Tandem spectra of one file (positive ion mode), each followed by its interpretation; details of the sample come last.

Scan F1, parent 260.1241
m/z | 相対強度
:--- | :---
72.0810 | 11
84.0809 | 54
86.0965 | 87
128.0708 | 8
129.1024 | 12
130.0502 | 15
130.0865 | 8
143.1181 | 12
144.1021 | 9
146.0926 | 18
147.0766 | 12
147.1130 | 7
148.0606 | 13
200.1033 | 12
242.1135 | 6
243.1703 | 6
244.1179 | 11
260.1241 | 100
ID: Likely formula C10H17N3O5 ([M+H]+, ion C10H18N3O5+). Estimated probability 0.91. tR 0.4 min.
Annotated peaks: 72.0810: C4H10N+ (loss of C6H8N2O5); 84.0809: C5H10N+ (loss of C5H8N2O5); 86.0965: C5H12N+ (loss of C5H6N2O5); 128.0708: C6H10NO2+ (loss of C4H8N2O3); 129.1024: C6H13N2O+ (loss of C4H5NO4); 130.0502: C5H8NO3+ (loss of C5H10N2O2); 130.0865: C6H12NO2+ (loss of C4H6N2O3); 143.1181: C7H15N2O+ (loss of C3H3NO4); 144.1021: C7H14NO2+ (loss of C3H4N2O3); 146.0926: C5H12N3O2+ (loss of C5H6O3); 147.0766: C5H11N2O3+ (loss of C5H7NO2); 147.1130: C6H15N2O2+ (loss of C4H3NO3); 148.0606: C5H10NO4+ (loss of C5H8N2O); 200.1033: C8H14N3O3+ (loss of C2H4O2); 242.1135: C10H16N3O4+ (loss of H2O); 260.1241: precursor

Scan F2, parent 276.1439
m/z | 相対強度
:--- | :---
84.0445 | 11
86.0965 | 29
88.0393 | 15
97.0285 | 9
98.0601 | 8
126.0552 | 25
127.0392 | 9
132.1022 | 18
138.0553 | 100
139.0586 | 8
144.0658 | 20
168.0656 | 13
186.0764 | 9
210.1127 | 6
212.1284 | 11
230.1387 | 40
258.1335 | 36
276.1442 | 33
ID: The ion is C12H22NO6+. Likely class: Carboxylic acids and derivatives. Estimated probability 1.00. tR 0.4 min.
Possible structures for C12H23NO7 [M+H-H2O]+ (probability): CC(C)CC(NC(C=O)C(O)C(O)C(O)CO)C(=O)O, p=0.25; CC(C)CC(NCC(=O)C(O)C(O)C(O)CO)C(=O)O, p=0.06; none of these, p=0.69
Annotated peaks: 84.0445: C4H6NO+ (loss of C8H16O5); 86.0965: C5H12N+ (loss of C7H10O6); 88.0393: C3H6NO2+ (loss of C9H16O4); 97.0285: C5H5O2+ (loss of C7H17NO4); 98.0601: C5H8NO+ (loss of C7H14O5); 126.0552: C6H8NO2+ (loss of C6H14O4); 127.0392: C6H7O3+ (loss of C6H15NO3); 132.1022: C6H14NO2+ (loss of C6H8O4); 138.0553: C7H8NO2+ (loss of C5H14O4); 144.0658: C6H10NO3+ (loss of C6H12O3); 186.0764: C8H12NO4+ (loss of C4H10O2); 210.1127: C11H16NO3+ (loss of CH6O3); 212.1284: C11H18NO3+ (loss of CH2O2 + H2O); 230.1387: C11H20NO4+ (loss of CH2O2); 258.1335: C12H20NO5+ (loss of H2O); 276.1442: precursor

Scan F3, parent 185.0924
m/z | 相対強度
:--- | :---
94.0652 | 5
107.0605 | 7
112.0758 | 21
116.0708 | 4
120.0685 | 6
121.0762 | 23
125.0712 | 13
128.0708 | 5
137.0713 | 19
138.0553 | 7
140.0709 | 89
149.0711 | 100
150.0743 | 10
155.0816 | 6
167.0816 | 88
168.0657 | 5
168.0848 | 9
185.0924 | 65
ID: Likely formula C8H12N2O3 ([M+H]+, ion C8H13N2O3+). Estimated probability 0.82. tR 0.4 min.
Annotated peaks: 94.0652: C6H8N+ (loss of C2H5NO3); 107.0605: C6H7N2+ (loss of C2H6O3); 112.0758: C6H10NO+ (loss of C2H3NO2); 116.0708: C5H10NO2+ (loss of C3H3NO); 121.0762: C7H9N2+ (loss of CH2O2 + H2O); 125.0712: C6H9N2O+ (loss of C2H4O2); 128.0708: C6H10NO2+ (loss of C2H3NO); 137.0713: C7H9N2O+ (loss of CH4O2); 138.0553: C7H8NO2+ (loss of CH5NO); 140.0709: C7H10NO2+ (loss of CH3NO); 149.0711: C8H9N2O+ (loss of 2 H2O); 155.0816: C7H11N2O2+ (loss of CH2O); 167.0816: C8H11N2O2+ (loss of H2O); 168.0657: C8H10NO3+ (loss of NH3); 185.0924: precursor

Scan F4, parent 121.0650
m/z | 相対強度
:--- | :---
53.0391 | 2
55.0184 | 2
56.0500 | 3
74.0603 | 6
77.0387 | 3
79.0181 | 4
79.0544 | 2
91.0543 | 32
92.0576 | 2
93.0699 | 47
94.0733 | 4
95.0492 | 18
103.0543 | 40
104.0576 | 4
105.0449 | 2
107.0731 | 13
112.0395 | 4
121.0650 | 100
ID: The ion is C8H9O+. Estimated probability 1.00. tR 0.4 min.
Annotated peaks: 53.0391: C4H5+ (loss of C4H4O); 77.0387: C6H5+ (loss of C2H4O); 79.0181: C5H3O+ (loss of C3H6); 91.0543: C7H7+ (loss of CH2O); 93.0699: C7H9+ (loss of CO); 95.0492: C6H7O+ (loss of C2H2); 103.0543: C8H7+ (loss of H2O); 121.0650: precursor

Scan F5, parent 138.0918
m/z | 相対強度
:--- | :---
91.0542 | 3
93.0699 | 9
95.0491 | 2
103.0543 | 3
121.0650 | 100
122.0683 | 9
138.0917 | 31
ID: The ion is C8H12NO+. Likely class: Benzene and substituted derivatives. Estimated probability 1.00. tR 0.5 min.
Annotated peaks: 93.0699: C7H9+ (loss of CH3NO); 121.0650: C8H9O+ (loss of NH3); 138.0917: precursor

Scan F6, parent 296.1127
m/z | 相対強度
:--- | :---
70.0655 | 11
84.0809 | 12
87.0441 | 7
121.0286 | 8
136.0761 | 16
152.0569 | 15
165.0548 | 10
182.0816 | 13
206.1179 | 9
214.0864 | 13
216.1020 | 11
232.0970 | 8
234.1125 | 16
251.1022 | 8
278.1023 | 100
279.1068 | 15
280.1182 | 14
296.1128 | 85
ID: Likely formula C14H17NO6 ([M+H]+, ion C14H18NO6+). Estimated probability 0.92. tR 0.5 min.
Possible structures for C14H17NO6 [M+H]+ (probability): O=C(O)CCCC(=O)NC(Cc1ccc(O)cc1)C(=O)O (in silico), p=0.13; 2-[[(1R)-1-carboxy-2-phenylethyl]amino]pentanedioic acid, O=C(O)CCC(NC(Cc1ccccc1)C(=O)O)C(=O)O, p=0.05; none of these, p=0.82
Annotated peaks: 70.0655: C4H8N+; 84.0809: C5H10N+; 87.0441: C4H7O2+; 121.0286: C7H5O2+ (loss of C7H13NO4); 136.0761: C8H10NO+ (loss of C6H8O5); 165.0548: C9H9O3+ (loss of C5H9NO3); 182.0816: C9H12NO3+ (loss of C5H6O3); 206.1179: C12H16NO2+ (loss of C2H2O4); 214.0864: C13H12NO2+ (loss of CH6O4); 216.1020: C13H14NO2+ (loss of CH4O4); 232.0970: C13H14NO3+ (loss of CH2O2 + H2O); 234.1125: C13H16NO3+ (loss of CH2O3); 278.1023: C14H16NO5+ (loss of H2O); 296.1128: precursor

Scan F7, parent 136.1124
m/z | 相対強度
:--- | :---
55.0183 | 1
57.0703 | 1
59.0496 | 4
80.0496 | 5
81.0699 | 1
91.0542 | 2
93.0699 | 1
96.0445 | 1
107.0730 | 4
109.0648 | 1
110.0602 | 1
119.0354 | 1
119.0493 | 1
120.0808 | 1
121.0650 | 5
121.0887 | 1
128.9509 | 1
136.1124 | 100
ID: The ion is C9H14N+. Estimated probability 0.98. tR 0.5 min.
Annotated peaks: 57.0703: C4H9+ (loss of C5H5N); 80.0496: C5H6N+ (loss of C4H8); 81.0699: C6H9+ (loss of C3H5N); 91.0542: C7H7+ (loss of C2H7N); 93.0699: C7H9+ (loss of C2H5N); 107.0730: C7H9N+•; 120.0808: C8H10N+ (loss of CH4); 121.0887: C8H11N+•; 136.1124: precursor

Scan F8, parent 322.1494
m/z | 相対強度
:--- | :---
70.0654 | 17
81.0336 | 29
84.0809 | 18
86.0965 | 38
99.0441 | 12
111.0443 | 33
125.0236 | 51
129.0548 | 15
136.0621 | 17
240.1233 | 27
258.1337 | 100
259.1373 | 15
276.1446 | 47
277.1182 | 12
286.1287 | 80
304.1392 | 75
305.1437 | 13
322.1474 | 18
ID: Likely formula C13H23NO8 ([M+H]+, ion C13H24NO8+). Estimated probability 0.96. tR 0.6 min.
Annotated peaks: 70.0654: C4H8N+; 81.0336: C5H5O+; 84.0809: C5H10N+; 86.0965: C5H12N+; 99.0441: C5H7O2+; 111.0443: C6H7O2+; 125.0236: C6H5O3+ (loss of C7H19NO5); 129.0548: C6H9O3+ (loss of C7H15NO5); 240.1233: C12H18NO4+ (loss of CH6O4); 258.1337: C12H20NO5+ (loss of CH2O2 + H2O); 276.1446: C12H22NO6+ (loss of CH2O2); 286.1287: C13H20NO6+ (loss of 2 H2O); 304.1392: C13H22NO7+ (loss of H2O); 322.1474: precursor

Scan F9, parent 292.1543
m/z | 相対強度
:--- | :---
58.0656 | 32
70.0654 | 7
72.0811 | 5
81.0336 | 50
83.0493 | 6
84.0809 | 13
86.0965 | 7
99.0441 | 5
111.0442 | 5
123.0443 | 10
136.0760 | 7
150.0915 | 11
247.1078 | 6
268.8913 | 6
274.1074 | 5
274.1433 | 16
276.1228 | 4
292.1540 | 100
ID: Best ion formula, uncertain: C16H22NO4+. Estimated probability 0.86. tR 0.6 min.
Annotated peaks: 58.0656: C3H8N+; 70.0654: C4H8N+; 72.0811: C4H10N+; 81.0336: C5H5O+; 83.0493: C5H7O+; 84.0809: C5H10N+; 86.0965: C5H12N+; 99.0441: C5H7O2+ (loss of C11H15NO2); 111.0442: C6H7O2+ (loss of C10H15NO2); 123.0443: C7H7O2+ (loss of C9H15NO2); 136.0760: C8H10NO+ (loss of C8H12O3); 150.0915: C9H12NO+ (loss of C7H10O3); 274.1433: C16H20NO3+ (loss of H2O); 276.1228: C15H18NO4+ (loss of CH4); 292.1540: precursor

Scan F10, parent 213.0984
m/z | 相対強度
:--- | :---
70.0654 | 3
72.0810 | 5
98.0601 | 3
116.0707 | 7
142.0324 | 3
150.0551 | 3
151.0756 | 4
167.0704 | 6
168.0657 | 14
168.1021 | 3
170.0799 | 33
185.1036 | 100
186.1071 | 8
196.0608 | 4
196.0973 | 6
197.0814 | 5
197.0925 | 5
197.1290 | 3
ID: Likely formula C8H12N4O3 ([M+H]+, ion C8H13N4O3+). Estimated probability 0.90. tR 0.7 min.
Possible structures for C8H12N4O3 [M+H]+ (probability): CN(C=O)c1c(N)n(C)c(=O)n(C)c1=O, p=0.48; none of these, p=0.52
Annotated peaks: 72.0810: C4H10N+ (loss of C4H3N3O3); 116.0707: C5H10NO2+ (loss of C3H3N3O); 170.0799: C6H10N4O2+•; 185.1036: C7H13N4O2+ (loss of CO)

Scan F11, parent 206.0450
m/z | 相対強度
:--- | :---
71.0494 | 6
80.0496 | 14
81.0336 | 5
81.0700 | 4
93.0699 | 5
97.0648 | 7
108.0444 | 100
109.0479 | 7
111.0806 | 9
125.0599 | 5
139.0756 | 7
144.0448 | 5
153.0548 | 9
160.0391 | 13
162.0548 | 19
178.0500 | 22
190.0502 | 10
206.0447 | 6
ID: Best ion formula, uncertain: C10H8NO4+. Estimated probability 0.68. tR 0.7 min.
Possible structures for C10H7NO4 [M+H]+ (probability): N#CCC12C=CC(O1)C1C(=O)OC(=O)C12, p=0.05; 7-amino-1,6-benzodioxocine-2,5-dione, Nc1cccc2c1OC(=O)C=CC(=O)O2, p=0.05; none of these, p=0.90
Annotated peaks: 81.0336: C5H5O+ (loss of C5H3NO3); 108.0444: C6H6NO+ (loss of C4H2O3); 144.0448: C9H6NO+ (loss of CH2O3); 160.0391: C9H6NO2+ (loss of CH2O2); 162.0548: C9H8NO2+ (loss of CO2); 178.0500: C9H8NO3+ (loss of CO); 206.0447: precursor

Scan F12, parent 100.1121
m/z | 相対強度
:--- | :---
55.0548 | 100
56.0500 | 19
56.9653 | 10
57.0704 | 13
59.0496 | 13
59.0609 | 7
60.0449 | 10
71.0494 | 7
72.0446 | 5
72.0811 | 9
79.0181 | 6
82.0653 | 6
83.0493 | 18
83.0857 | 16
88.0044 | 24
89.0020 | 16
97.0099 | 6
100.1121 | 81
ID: Likely formula C6H13N ([M+H]+, ion C6H14N+). Estimated probability 0.93. tR 0.8 min.
Annotated peaks: 55.0548: C4H7+ (loss of C2H7N); 56.0500: C3H6N+ (loss of C3H8); 57.0704: C4H9+ (loss of C2H5N); 72.0811: C4H10N+ (loss of C2H4); 83.0857: C6H11+ (loss of NH3); 100.1121: precursor

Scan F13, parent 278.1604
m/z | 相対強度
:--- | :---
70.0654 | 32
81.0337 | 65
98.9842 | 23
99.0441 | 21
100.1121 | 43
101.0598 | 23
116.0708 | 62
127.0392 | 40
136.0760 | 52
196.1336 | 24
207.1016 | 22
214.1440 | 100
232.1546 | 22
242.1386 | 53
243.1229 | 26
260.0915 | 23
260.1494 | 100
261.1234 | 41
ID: Likely formula C12H23NO6 ([M+H]+, ion C12H24NO6+). Estimated probability 0.91. tR 0.8 min.
Annotated peaks: 70.0654: C4H8N+; 81.0337: C5H5O+ (loss of C7H19NO5); 99.0441: C5H7O2+ (loss of C7H17NO4); 100.1121: C6H14N+ (loss of C6H10O6); 101.0598: C5H9O2+ (loss of C7H15NO4); 116.0708: C5H10NO2+ (loss of C7H14O4); 127.0392: C6H7O3+ (loss of C6H17NO3); 136.0760: C8H10NO+ (loss of C4H14O5); 196.1336: C11H18NO2+ (loss of CH6O4); 207.1016: C12H15O3+ (loss of H9NO3); 214.1440: C11H20NO3+ (loss of CH2O2 + H2O); 232.1546: C11H22NO4+ (loss of CH2O2); 242.1386: C12H20NO4+ (loss of 2 H2O); 243.1229: C12H19O5+ (loss of H2O + NH3); 260.1494: C12H22NO5+ (loss of H2O)

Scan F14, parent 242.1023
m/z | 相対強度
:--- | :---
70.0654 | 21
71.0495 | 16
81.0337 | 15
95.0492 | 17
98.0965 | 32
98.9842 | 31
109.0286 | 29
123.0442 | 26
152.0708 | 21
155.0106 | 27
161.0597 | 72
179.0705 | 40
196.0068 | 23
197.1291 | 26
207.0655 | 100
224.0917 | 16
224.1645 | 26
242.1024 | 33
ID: The ion is C11H16NO5+. Estimated probability 0.99. tR 0.8 min.
Annotated peaks: 71.0495: C4H7O+ (loss of C7H9NO4); 81.0337: C5H5O+ (loss of C6H11NO4); 95.0492: C6H7O+ (loss of C5H9NO4); 109.0286: C6H5O2+ (loss of C5H11NO3); 123.0442: C7H7O2+ (loss of C4H9NO3); 152.0708: C8H10NO2+ (loss of C3H6O3); 161.0597: C10H9O2+ (loss of CH7NO3); 179.0705: C10H11O3+ (loss of CH5NO2); 207.0655: C11H11O4+ (loss of H2O + NH3); 224.0917: C11H14NO4+ (loss of H2O); 242.1024: precursor

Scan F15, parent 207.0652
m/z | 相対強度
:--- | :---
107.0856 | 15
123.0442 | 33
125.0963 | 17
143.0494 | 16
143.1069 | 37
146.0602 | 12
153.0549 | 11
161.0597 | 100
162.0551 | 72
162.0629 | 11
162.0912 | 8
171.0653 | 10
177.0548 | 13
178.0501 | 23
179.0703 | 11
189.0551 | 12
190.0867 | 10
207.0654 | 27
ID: The ion is C11H11O4+. Estimated probability 0.99. tR 0.9 min.
Annotated peaks: 107.0856: C8H11+ (loss of C3O4); 123.0442: C7H7O2+ (loss of C4H4O2); 143.0494: C10H7O+ (loss of CH2O2 + H2O); 153.0549: C8H9O3+ (loss of C3H2O); 161.0597: C10H9O2+ (loss of CH2O2); 177.0548: C10H9O3+ (loss of CH2O); 179.0703: C10H11O3+ (loss of CO); 189.0551: C11H9O3+ (loss of H2O); 207.0654: precursor

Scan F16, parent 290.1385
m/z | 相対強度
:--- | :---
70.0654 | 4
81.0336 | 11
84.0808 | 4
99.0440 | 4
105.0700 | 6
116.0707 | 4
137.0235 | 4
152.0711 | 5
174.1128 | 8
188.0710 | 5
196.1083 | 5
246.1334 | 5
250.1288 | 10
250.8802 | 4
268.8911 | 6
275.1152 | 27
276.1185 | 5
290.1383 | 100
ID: The ion is C16H20NO4+. Estimated probability 1.00. tR 1.0 min.
Possible structures for C16H16O4 [M+NH4]+ (probability): 2',6'-dihydroxy-4'-methoxydihydrochalcone, COc1cc(O)c(C(=O)CCc2ccccc2)c(O)c1, p=0.14; none of these, p=0.86
Annotated peaks: 70.0654: C4H8N+; 81.0336: C5H5O+; 84.0808: C5H10N+; 99.0440: C5H7O2+ (loss of C11H13NO2); 105.0700: C8H9+ (loss of C8H11NO4); 116.0707: C5H10NO2+ (loss of C11H10O2); 137.0235: C7H5O3+ (loss of C9H15NO); 152.0711: C8H10NO2+ (loss of C8H10O2); 174.1128: C8H16NO3+ (loss of C8H4O); 188.0710: C11H10NO2+ (loss of C5H10O2); 275.1152: C15H17NO4+•; 290.1383: precursor

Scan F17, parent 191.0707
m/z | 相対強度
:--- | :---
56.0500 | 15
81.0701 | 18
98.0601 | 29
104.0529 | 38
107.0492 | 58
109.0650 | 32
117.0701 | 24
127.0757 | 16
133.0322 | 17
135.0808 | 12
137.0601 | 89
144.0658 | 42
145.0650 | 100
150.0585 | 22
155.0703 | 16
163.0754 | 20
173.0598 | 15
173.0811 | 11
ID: The ion is C11H11O3+. Estimated probability 1.00. tR 1.1 min.
Annotated peaks: 107.0492: C7H7O+ (loss of C4H4O2); 109.0650: C7H9O+ (loss of C4H2O2); 117.0701: C9H9+ (loss of C2H2O3); 135.0808: C9H11O+ (loss of C2O2); 137.0601: C8H9O2+ (loss of C3H2O); 145.0650: C10H9O+ (loss of CH2O2); 163.0754: C10H11O2+ (loss of CO); 173.0598: C11H9O2+ (loss of H2O)

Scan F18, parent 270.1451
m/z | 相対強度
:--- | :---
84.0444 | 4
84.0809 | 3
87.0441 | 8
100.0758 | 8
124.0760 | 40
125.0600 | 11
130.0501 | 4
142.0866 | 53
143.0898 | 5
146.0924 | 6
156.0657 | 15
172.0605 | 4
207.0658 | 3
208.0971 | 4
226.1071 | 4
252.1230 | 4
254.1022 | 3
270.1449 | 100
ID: Best ion formula, uncertain: C12H20N3O4+. Estimated probability 0.67. tR 1.3 min.
Annotated peaks: 84.0444: C4H6NO+ (loss of C8H14N2O3); 84.0809: C5H10N+ (loss of C7H10N2O4); 87.0441: C4H7O2+ (loss of C8H13N3O2); 100.0758: C5H10NO+ (loss of C7H10N2O3); 124.0760: C7H10NO+ (loss of C5H10N2O3); 125.0600: C7H9O2+ (loss of C5H11N3O2); 130.0501: C5H8NO3+ (loss of C7H12N2O); 142.0866: C7H12NO2+ (loss of C5H8N2O2); 146.0924: C5H12N3O2+ (loss of C7H8O2); 156.0657: C7H10NO3+ (loss of C5H10N2O); 172.0605: C7H10NO4+ (loss of C5H10N2); 208.0971: C11H14NO3+ (loss of CH6N2O); 226.1071: C11H16NO4+ (loss of CH4N2); 270.1449: precursor

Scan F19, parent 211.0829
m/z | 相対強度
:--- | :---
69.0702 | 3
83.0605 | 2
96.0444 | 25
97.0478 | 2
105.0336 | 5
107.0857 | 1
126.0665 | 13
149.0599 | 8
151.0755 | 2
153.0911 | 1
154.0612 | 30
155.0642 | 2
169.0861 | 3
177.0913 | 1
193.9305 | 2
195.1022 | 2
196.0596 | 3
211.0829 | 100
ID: Likely formula C8H10N4O3 ([M+H]+, ion C8H11N4O3+). Estimated probability 0.98. tR 1.4 min.
Possible structures for C8H10N4O3 [M+H]+ (probability): 1,3,7-trimethyluric acid, Cn1c(=O)c2c(nc(O)n2C)n(C)c1=O, p=0.41; 1,7,9-trimethyl-3H-purine-2,6,8-trione, Cn1c(=O)[nH]c2c(c1=O)n(C)c(=O)n2C, p=0.12; 1,3,9-trimethyluric acid, Cn1c(=O)c2[nH]c(=O)n(C)c2n(C)c1=O, p=0.10; none of these, p=0.37
Annotated peaks: 69.0702: C5H9+ (loss of C3H2N4O3); 83.0605: C4H7N2+ (loss of C4H4N2O3); 96.0444: C5H6NO+ (loss of C3H5N3O2); 126.0665: C5H8N3O+ (loss of C3H3NO2); 154.0612: C6H8N3O2+ (loss of C2H3NO); 196.0596: C7H8N4O3+•; 211.0829: precursor

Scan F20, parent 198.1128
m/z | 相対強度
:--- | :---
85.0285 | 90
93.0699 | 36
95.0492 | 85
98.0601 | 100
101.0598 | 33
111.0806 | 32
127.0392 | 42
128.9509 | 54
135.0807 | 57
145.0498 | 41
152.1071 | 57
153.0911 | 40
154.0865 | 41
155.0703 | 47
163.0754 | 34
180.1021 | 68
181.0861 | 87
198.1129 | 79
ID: The ion is best explained as C10H16NO3+. tR 1.5 min.
Annotated peaks: 85.0285: C4H5O2+ (loss of C6H11NO); 93.0699: C7H9+ (loss of C3H7NO3); 95.0492: C6H7O+ (loss of C4H9NO2); 98.0601: C5H8NO+ (loss of C5H8O2); 101.0598: C5H9O2+ (loss of C5H7NO); 111.0806: C7H11O+ (loss of C3H5NO2); 127.0392: C6H7O3+ (loss of C4H9N); 135.0807: C9H11O+ (loss of CH5NO2); 152.1071: C9H14NO+ (loss of CH2O2); 153.0911: C9H13O2+ (loss of CH3NO); 154.0865: C8H12NO2+ (loss of C2H4O); 155.0703: C8H11O3+ (loss of C2H5N); 163.0754: C10H11O2+ (loss of H2O + NH3); 180.1021: C10H14NO2+ (loss of H2O); 181.0861: C10H13O3+ (loss of NH3); 198.1129: precursor

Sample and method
Sample origin: Homo sapiens
Instrument: Q Exactive
Study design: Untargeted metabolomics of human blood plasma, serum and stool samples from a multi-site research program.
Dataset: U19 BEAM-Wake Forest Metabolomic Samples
Tags: Serum, Plasma, Fecal
Accession: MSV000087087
